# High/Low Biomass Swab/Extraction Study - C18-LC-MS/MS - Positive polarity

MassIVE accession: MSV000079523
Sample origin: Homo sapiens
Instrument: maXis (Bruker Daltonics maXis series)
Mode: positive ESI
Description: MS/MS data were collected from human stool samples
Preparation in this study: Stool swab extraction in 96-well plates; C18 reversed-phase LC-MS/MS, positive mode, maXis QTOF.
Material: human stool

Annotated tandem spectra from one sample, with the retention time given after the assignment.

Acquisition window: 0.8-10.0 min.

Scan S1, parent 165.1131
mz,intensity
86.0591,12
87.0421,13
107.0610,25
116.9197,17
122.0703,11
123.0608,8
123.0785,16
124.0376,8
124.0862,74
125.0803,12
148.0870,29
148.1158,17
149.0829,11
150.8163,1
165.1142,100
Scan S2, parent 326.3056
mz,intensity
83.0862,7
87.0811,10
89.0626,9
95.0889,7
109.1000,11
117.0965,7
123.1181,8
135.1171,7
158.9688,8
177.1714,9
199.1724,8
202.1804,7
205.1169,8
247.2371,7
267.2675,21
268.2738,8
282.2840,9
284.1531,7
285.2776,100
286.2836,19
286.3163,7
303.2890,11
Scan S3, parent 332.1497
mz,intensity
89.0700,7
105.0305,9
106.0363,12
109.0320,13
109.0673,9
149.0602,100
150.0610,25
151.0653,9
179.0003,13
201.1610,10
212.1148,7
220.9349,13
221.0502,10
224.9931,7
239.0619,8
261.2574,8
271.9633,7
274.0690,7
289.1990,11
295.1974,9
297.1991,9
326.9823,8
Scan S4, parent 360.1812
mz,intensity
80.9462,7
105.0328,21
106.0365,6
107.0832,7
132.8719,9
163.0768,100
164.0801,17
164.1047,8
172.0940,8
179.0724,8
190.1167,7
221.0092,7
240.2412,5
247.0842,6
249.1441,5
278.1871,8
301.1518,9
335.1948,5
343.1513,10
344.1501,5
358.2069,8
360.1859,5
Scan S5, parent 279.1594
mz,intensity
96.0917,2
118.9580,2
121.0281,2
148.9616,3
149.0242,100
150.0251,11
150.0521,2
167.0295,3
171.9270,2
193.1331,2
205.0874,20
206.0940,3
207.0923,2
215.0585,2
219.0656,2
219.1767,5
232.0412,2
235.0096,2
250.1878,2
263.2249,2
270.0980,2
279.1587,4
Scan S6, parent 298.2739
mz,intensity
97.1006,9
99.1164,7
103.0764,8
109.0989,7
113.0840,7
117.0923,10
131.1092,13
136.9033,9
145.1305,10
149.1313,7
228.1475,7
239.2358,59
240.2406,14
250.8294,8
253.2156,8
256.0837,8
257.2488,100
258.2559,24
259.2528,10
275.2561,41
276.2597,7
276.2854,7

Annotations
S1 (165.1131): The ion is C8H13N4+. tR 10.0 min.
S2 (326.3056): The ion is C20H40NO2+. tR 8.4 min.
Candidates for C20H36O2 [M+NH4]+, with the chance of each: Sclareol, C=CC(C)(O)CCC1C(C)(O)CCC2C(C)(C)CCCC21C, p=24% | other, p=76%
S3 (332.1497): The ion is C18H22NO5+. tR 6.8 min.
S4 (360.1812): The ion is C20H26NO5+. Confidence 0.90. tR 8.3 min.
S5 (279.1594): Ion C16H23O4+, likely [M+H]+ of C16H22O4; structure open. Likely class: Benzene and substituted derivatives. tR 6.4 min.
Candidates for C16H22O4 [M+H]+, with the chance of each: Dibutyl phthalate, CCCCOC(=O)c1ccccc1C(=O)OCCCC, p=9% | Diisobutyl phthalate, CC(C)COC(=O)c1ccccc1C(=O)OCC(C)C, p=3% | other, p=88%
S6 (298.2739): The ion is C18H36NO2+. tR 7.8 min.
